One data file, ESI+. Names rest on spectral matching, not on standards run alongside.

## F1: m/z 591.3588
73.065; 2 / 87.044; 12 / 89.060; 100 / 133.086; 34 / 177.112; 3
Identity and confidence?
Level 3: C26H54O14 | [M+H]+ | HO-PEG13-OH or isomer | OCCOCCOCCOCCOCCOCCOCCOCCOCCOCCOCCOCCOCCO. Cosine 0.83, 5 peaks. Retention 13.0 min.

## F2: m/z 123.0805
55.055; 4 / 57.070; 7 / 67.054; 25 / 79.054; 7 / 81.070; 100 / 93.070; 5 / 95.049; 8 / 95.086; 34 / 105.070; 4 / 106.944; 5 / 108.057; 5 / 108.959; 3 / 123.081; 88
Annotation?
Composition C8H11O+; not identified further. Estimated probability 1.00. Retention 12.8 min.

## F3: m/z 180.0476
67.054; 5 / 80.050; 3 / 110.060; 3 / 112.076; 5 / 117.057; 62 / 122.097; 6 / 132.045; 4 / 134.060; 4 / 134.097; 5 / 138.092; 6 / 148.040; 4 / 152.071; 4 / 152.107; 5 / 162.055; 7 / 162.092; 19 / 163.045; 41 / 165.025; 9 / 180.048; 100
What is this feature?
Ion C9H10NOS+, likely [M+H]+ of C9H9NOS; structure open. Estimated probability 0.97. Retention 12.6 min.

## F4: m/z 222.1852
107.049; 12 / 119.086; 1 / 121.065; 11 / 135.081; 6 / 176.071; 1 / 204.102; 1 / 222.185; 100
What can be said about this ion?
Composition C14H24NO+; not identified further. Estimated probability 1.00. Retention 12.8 min.

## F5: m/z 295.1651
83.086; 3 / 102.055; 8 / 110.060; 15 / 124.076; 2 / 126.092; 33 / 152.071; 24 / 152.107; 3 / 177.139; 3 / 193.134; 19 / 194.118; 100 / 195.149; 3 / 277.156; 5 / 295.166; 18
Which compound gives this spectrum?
Best ion formula, uncertain: C15H23N2O4+. Estimated probability 0.77. Retention 13.0 min.

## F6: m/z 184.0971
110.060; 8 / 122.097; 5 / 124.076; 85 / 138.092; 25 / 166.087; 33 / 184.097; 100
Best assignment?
Ion C9H14NO3+, likely [M+H]+ of C9H13NO3; structure open. Estimated probability 0.91. Retention 12.6 min.
Ranked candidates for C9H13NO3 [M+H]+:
- CC1(C)OC(=O)C2C(=O)NCCC21 0.07
- O=C(O)CC12CCCN1C(=O)CC2 (in silico) 0.04
- none of these 0.89

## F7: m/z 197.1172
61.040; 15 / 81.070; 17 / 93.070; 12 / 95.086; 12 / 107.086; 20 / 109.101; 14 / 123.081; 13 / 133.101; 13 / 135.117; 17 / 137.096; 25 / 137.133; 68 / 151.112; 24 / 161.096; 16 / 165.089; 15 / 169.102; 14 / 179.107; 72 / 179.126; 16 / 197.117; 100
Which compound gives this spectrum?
Composition C11H17O3+; not identified further. Estimated probability 1.00. Retention 13.3 min.

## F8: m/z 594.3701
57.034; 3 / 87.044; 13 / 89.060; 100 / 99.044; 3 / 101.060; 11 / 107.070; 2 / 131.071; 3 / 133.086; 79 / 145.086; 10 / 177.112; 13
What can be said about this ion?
Ion C25H56NO14+, likely [M+NH4]+ of C25H52O14; structure open. Estimated probability 0.97. Retention 12.5 min.
Ranked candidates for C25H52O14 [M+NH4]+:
- OCCOCCOCCOCCOCCOCCOCC(O)COCCOCCOCCOCCOCCO (in silico) 0.07
- OCCOCCOCCOCCOCCOCCOCCOCCOCCOCCOCCOCC(O)CO (in silico) 0.05
- COC(O)COCCOCCOCCOCCOCCOCCOCCOCCOCCOCCOCCO 0.04
- OCCOCCOCCOCCOCCOCCOCCOCC(O)COCCOCCOCCOCCO (in silico) 0.03
- none of these 0.81

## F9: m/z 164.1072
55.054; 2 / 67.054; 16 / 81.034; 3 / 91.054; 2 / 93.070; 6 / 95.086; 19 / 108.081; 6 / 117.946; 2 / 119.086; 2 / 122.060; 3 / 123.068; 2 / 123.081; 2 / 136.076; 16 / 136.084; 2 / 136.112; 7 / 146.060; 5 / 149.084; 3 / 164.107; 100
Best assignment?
Composition C10H14NO+; not identified further. Another ion of the same compound would help confirm this. Estimated probability 0.97. Retention 12.7 min.

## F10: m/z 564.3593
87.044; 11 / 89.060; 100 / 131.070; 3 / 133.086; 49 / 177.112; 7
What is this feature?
Formula C24H50O13, ion [M+NH4]+. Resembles dodecaethylene glycol (OCCOCCOCCOCCOCCOCCOCCOCCOCCOCCOCCOCCO) but not peak for peak; possibly an isomer. Retention 12.8 min.

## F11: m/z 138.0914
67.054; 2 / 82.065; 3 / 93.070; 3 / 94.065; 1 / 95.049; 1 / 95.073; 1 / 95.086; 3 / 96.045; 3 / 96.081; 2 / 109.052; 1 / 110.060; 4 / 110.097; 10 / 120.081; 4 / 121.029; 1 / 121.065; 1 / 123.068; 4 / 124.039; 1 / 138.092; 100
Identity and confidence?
Composition C8H12NO+; not identified further. Estimated probability 1.00. Retention 12.8 min.

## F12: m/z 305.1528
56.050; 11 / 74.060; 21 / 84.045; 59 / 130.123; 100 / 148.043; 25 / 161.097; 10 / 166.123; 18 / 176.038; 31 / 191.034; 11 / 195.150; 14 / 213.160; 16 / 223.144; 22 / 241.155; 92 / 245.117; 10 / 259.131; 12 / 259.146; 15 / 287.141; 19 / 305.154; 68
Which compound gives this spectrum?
Best ion formula, uncertain: C13H25N2O4S+. Estimated probability 0.59. Retention 12.4 min.

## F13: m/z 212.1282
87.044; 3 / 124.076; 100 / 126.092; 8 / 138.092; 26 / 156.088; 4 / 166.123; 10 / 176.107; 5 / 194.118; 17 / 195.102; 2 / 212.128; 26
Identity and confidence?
Composition C11H18NO3+; not identified further. Estimated probability 1.00. Retention 12.6 min.

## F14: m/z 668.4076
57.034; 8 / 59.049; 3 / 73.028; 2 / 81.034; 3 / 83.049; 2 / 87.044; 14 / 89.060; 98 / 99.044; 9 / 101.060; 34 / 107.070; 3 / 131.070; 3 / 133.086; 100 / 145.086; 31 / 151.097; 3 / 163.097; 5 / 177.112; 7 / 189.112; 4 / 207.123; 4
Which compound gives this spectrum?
Ion C28H62NO16+, likely [M+NH4]+ of C28H58O16; structure open. Estimated probability 0.96. Retention 12.5 min.

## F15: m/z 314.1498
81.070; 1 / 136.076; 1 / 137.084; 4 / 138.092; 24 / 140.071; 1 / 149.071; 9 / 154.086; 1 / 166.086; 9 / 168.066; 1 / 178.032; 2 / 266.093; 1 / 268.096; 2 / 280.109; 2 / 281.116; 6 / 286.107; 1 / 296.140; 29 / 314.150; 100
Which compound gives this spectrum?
Ion C17H20N3O3+, likely [M+H]+ of C17H19N3O3; structure open. Estimated probability 0.95. Retention 12.9 min.

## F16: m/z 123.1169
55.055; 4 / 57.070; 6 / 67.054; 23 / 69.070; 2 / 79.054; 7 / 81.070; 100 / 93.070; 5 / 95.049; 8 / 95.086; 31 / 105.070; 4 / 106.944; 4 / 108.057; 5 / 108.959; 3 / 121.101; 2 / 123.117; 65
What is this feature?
Composition C9H15+; not identified further. Estimated probability 1.00. Retention 12.7 min.

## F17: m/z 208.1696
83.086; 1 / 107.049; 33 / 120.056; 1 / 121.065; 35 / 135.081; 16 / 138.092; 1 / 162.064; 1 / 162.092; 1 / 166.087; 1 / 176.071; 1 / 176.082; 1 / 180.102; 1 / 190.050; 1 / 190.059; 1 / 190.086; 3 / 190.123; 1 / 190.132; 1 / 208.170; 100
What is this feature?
Composition C13H22NO+; not identified further. Estimated probability 1.00. Retention 13.0 min.

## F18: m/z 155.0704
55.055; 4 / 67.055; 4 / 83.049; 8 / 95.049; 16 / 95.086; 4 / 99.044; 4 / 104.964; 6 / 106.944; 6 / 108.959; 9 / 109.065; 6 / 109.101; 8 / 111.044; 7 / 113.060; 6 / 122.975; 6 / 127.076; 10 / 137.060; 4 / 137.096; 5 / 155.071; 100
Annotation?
Composition C8H11O3+; not identified further. May be an in-source fragment. Estimated probability 0.99. Retention 12.7 min.

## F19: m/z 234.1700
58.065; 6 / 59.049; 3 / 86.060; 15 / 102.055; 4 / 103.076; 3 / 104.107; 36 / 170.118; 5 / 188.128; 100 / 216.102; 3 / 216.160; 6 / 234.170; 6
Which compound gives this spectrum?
Composition C11H24NO4+; not identified further. Estimated probability 1.00. Retention 13.1 min.

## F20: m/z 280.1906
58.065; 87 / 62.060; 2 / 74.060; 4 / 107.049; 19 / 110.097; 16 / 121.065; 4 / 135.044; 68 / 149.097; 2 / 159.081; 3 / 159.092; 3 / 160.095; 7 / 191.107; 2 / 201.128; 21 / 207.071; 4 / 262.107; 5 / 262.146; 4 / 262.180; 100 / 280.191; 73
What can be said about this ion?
[M+H]+, C16H25NO3, COc1cccc(C2(O)CCCCC2C[N+](C)(C)[O-])c1, Tramadol N-Oxide [level 2]. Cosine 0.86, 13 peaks. Retention 12.8 min.

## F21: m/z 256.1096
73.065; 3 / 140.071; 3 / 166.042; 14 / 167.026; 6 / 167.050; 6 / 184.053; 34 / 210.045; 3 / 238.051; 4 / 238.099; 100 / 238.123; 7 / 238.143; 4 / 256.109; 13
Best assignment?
[M+H]+ of C13H18ClNO2. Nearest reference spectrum Radafaxine, CC1NC(C)(C)COC1(O)c1cccc(Cl)c1; the fit is partial, so an isomer is as likely. Ambiguous: hydroxybupropion (CC(NC(C)(C)CO)C(=O)c1cccc(Cl)c1) fits too. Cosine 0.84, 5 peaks. Retention 13.1 min.

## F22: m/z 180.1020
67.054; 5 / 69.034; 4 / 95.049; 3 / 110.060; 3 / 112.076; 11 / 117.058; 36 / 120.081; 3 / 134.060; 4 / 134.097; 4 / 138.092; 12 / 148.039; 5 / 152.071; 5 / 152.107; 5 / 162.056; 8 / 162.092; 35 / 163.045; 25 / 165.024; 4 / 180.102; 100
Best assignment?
Composition C10H14NO2+; not identified further. Estimated probability 0.99. Retention 12.6 min.

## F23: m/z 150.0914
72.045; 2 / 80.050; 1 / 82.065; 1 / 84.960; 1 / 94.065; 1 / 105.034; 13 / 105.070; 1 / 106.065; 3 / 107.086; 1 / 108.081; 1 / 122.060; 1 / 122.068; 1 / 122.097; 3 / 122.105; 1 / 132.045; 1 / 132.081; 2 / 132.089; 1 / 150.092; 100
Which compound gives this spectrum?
Composition C9H12NO+; not identified further. Estimated probability 1.00. Retention 13.0 min.

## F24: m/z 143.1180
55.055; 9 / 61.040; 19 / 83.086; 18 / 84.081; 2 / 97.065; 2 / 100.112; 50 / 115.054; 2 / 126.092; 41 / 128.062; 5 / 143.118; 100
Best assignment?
Ion C7H15N2O+, likely [M+H]+ of C7H14N2O; structure open. Estimated probability 0.99. Retention 13.0 min.

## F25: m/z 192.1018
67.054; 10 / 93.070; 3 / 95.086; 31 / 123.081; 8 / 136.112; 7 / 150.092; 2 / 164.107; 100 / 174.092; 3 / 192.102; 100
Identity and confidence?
Composition C11H14NO2+; not identified further. Estimated probability 0.98. Retention 12.8 min.

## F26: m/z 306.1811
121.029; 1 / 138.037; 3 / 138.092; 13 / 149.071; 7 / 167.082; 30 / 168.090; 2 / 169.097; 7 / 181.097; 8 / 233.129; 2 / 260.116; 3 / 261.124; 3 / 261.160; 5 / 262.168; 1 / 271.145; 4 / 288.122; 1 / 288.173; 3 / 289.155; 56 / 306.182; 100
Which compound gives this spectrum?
Best ion formula, uncertain: C16H24N3O3+. Estimated probability 0.86. Retention 12.5 min.

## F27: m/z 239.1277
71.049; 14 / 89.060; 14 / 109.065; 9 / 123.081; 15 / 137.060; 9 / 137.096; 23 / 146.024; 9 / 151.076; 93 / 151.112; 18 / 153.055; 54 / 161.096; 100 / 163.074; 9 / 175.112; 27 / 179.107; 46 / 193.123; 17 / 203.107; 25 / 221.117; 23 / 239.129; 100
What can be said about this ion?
Ion C13H19O4+, likely [M+H]+ of C13H18O4; structure open. Estimated probability 0.94. Retention 12.9 min.

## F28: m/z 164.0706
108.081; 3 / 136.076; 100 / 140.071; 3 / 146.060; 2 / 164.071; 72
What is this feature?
Composition C9H10NO2+; not identified further. Estimated probability 0.99. Retention 13.2 min.

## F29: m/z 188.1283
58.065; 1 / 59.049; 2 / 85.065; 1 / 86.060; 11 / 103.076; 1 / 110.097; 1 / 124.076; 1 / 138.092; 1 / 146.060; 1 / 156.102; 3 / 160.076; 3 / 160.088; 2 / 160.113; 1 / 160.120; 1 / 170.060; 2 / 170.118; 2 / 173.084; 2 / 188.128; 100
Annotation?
Composition C9H18NO3+; not identified further. May be an in-source fragment. Estimated probability 0.97. Retention 13.1 min.

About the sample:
Mass spectrometer: Q Exactive HF
Method: LC-HRMS Q Exactive HF, positive mode
Material: river surface water
Extract: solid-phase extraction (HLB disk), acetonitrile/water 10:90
Setting: river, Luxembourg monitoring
Data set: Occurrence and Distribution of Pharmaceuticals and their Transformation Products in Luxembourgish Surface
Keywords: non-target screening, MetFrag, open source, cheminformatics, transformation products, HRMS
